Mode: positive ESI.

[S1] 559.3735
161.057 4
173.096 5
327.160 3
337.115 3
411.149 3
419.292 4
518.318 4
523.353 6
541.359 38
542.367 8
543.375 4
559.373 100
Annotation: Best formula C30H52N2O6 as [M+Na]+; not identified further. Elutes at 185 s.

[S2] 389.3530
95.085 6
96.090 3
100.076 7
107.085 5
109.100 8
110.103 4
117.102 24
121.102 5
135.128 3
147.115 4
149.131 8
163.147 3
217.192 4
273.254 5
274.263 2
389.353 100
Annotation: Peaks explained: 117.102 C5H13N2O+, 109.100 C8H13+, 100.076 C5H10NO+. Composition C25H45N2O+; not identified further. Elutes at 232 s.

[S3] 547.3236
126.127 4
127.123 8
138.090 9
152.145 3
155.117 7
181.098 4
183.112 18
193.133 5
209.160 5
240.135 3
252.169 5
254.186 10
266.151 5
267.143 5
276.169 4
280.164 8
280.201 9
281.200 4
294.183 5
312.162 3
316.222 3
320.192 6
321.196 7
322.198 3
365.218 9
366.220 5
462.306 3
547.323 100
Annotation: Fragments: 280.201 C15H26N3O2+, 254.186 C13H24N3O2+, 183.112 C9H15N2O2+, 138.090 C8H12NO+. C27H43N6O6+; most likely C27H42N6O6 as [M+H]+. No structure assigned. Elutes at 265 s.
Structure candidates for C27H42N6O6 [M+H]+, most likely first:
  32% Westiellamide, CC(C)C1NC(=O)C2N=C(OC2C)C(C(C)C)NC(=O)C2N=C(OC2C)C(C(C)C)NC(=O)C2N=C1OC2C
  68% not listed

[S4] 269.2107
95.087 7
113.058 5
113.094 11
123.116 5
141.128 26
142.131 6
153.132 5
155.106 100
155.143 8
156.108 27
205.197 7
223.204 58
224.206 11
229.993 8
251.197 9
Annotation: Composition C16H29O3+; not identified further. Elutes at 290 s.

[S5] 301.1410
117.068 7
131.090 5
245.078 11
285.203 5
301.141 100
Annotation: Composition C16H22NaO4+; not identified further. Elutes at 366 s.

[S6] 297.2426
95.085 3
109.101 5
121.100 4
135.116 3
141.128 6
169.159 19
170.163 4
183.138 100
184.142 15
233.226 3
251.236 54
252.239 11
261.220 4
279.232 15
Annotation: Composition C18H33O3+; not identified further. Elutes at 387 s.

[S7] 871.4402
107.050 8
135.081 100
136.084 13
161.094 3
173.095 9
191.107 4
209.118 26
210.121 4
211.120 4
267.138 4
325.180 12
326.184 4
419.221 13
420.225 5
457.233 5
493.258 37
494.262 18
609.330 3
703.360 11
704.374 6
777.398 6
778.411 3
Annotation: C54H63O10+; most likely C54H62O10 as [M+H]+. No structure assigned. Elutes at 418 s.
Structure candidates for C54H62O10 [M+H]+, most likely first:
  19% CC(C)(c1ccc(O)cc1)c1ccc(OCC(O)COc2ccc(C(C)(C)c3ccc(OCC(O)COc4ccc(C(C)(C)c5ccc(OCC(O)CO)cc5)cc4)cc3)cc2)cc1 (in silico)
  81% not listed

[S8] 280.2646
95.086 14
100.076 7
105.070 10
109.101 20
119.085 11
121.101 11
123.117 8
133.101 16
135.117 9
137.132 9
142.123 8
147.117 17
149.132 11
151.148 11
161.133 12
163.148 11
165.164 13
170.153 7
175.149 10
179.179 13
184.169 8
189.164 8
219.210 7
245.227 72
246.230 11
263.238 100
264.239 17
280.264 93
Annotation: Peaks explained: 263.238 C18H31O+, 245.227 C18H29+, 147.117 C11H15+, 109.101 C8H13+. Composition C18H34NO+; not identified further. Likely class: Fatty Acyls. Elutes at 427 s.

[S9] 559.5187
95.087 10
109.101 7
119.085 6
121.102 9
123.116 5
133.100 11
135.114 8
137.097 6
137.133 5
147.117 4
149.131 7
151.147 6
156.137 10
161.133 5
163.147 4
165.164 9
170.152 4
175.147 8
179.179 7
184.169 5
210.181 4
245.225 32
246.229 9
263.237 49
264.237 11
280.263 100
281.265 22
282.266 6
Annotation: Composition C36H67N2O2+; not identified further. Elutes at 428 s.

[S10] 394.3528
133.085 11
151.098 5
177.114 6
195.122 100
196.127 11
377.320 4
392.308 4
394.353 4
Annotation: C21H48NO5+; most likely C21H44O5 as [M+NH4]+. No structure assigned. Elutes at 438 s.
Structure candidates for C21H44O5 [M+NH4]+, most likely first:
  43% 2-[2-[2-(2-tridecoxyethoxy)ethoxy]ethoxy]ethanol, CCCCCCCCCCCCCOCCOCCOCCOCCO
  3% 2-[2-[2-(2-tridecan-7-yloxyethoxy)ethoxy]ethoxy]ethanol, CCCCCCC(CCCCCC)OCCOCCOCCOCCO
  3% CCCCCCCCCCCC(C)OCCOCCOCCOCCO (in silico)
  51% not listed

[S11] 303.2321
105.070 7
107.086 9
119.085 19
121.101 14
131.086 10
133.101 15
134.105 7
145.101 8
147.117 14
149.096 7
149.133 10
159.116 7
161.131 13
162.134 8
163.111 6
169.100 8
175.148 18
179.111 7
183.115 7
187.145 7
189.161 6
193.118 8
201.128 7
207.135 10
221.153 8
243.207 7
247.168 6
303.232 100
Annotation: Composition C20H31O2+; not identified further. Elutes at 445 s.

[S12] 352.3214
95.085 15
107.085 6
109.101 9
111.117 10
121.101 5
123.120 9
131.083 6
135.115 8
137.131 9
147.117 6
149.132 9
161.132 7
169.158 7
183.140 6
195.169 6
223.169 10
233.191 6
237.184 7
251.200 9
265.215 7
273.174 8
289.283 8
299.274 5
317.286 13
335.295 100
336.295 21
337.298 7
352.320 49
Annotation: Main product ions: 335.295 C22H39O2+, 317.286 C22H37O+, 251.200 C16H27O2+, 223.169 C14H23O2+, 111.117 C8H15+, 95.085 C7H11+. Composition C22H42NO2+; not identified further. Elutes at 453 s.

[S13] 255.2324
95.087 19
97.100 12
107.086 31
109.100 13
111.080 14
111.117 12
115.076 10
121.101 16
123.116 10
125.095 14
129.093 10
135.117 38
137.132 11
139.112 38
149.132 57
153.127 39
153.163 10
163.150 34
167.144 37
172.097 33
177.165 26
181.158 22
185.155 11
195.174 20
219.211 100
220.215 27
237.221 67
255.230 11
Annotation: Composition C16H31O2+; not identified further. Elutes at 468 s.

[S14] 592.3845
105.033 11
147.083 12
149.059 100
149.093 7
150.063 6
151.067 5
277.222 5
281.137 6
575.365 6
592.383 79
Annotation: Peaks explained: 281.137 C15H21O5+, 149.059 C9H9O2+, 105.033 C7H5O+. C33H54NO8+; most likely C33H50O8 as [M+NH4]+. No structure assigned. Elutes at 487 s.
Structure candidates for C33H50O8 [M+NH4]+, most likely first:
  16% CCCCCCCCc1ccc(OCCOCCOCCOCCOCCOCCOC(=O)c2ccccc2)cc1
  15% CC(C)(C)CC(C)(C)c1ccc(OCCOCCOCCOCCOCCOCCOC(=O)c2ccccc2)cc1 (in silico)
  69% not listed

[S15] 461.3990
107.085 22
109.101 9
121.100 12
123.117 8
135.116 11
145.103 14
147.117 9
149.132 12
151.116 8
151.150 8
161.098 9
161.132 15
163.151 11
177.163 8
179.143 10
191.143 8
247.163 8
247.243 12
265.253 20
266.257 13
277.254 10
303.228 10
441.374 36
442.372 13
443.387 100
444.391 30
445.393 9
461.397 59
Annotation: Composition C30H53O3+; not identified further. Elutes at 510 s.

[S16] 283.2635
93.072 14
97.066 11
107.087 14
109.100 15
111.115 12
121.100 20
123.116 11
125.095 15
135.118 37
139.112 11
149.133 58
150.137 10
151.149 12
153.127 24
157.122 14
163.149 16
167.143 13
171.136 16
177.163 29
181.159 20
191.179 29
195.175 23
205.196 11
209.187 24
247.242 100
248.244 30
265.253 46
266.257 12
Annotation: Composition C18H35O2+; not identified further. Elutes at 532 s.

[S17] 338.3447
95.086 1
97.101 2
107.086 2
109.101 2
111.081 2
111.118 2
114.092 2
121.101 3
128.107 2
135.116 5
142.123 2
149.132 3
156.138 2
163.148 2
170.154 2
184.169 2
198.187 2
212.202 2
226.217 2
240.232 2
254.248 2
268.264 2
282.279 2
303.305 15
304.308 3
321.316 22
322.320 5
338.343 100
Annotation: Main product ions: 321.316 C22H41O+, 303.305 C22H39+, 149.132 C11H17+, 135.116 C10H15+, 121.101 C9H13+, 109.101 C8H13+. Lipid FA 22:1 amide (C22H43NO, [M+H]+); chains and positions are not fixed. Elutes at 604 s.

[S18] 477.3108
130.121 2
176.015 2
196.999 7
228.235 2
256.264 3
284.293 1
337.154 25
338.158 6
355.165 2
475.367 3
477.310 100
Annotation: C26H47NaO4P+; most likely C26H47O4P as [M+Na]+. No structure assigned. Elutes at 631 s.
Structure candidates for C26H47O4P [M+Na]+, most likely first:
  17% didecyl phenyl phosphate, CCCCCCCCCCOP(=O)(OCCCCCCCCCC)Oc1ccccc1
  16% bis(8-methylnonyl) phenyl phosphate, CC(C)CCCCCCCOP(=O)(OCCCCCCCC(C)C)Oc1ccccc1
  3% (4-hydroxyphenyl) bis(8-methylnonyl) phosphite, CC(C)CCCCCCCOP(OCCCCCCCC(C)C)Oc1ccc(O)cc1
  64% not listed

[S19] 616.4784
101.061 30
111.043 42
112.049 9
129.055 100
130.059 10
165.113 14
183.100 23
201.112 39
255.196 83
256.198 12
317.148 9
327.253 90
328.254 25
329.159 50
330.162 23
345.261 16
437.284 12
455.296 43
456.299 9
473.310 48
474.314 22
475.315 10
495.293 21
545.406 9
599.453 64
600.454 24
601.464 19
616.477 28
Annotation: C34H66NO8+; most likely C34H62O8 as [M+NH4]+. No structure assigned. Elutes at 645 s.

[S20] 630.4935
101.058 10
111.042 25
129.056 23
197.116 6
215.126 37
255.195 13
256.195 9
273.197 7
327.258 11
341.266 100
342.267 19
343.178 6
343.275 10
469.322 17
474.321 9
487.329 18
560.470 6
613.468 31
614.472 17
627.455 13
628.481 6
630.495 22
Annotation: Fragments: 613.468 C35H65O8+, 341.266 C20H37O4+, 129.056 C6H9O3+. C35H68NO8+; most likely C35H64O8 as [M+NH4]+. No structure assigned. Elutes at 662 s.

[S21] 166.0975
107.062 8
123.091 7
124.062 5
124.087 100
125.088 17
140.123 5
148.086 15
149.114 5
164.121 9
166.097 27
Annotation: C8H12N3O+; most likely C8H11N3O as [M+H]+. No structure assigned. Elutes at 699 s.

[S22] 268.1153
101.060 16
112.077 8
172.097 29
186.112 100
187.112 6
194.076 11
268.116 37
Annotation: Peaks explained: 186.112 C9H16NO3+, 172.097 C8H14NO3+, 101.060 C5H9O2+. C11H19NNaO5+; most likely C11H19NO5 as [M+Na]+. No structure assigned. Elutes at 715 s.
Structure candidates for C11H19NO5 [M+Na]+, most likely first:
  11% CCC(=O)OCCN(CCOC(C)=O)C(C)=O (in silico)
  9% 2-[formyl(2-propanoyloxyethyl)amino]ethyl propanoate, CCC(=O)OCCN(C=O)CCOC(=O)CC
  80% not listed

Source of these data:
Organism: Cyanobacteria
MS platform: maXis
Study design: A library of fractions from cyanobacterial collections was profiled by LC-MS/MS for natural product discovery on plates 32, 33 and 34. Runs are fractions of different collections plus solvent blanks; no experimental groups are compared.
Study: Cyanobacteria Plate 32 33 34
Accession: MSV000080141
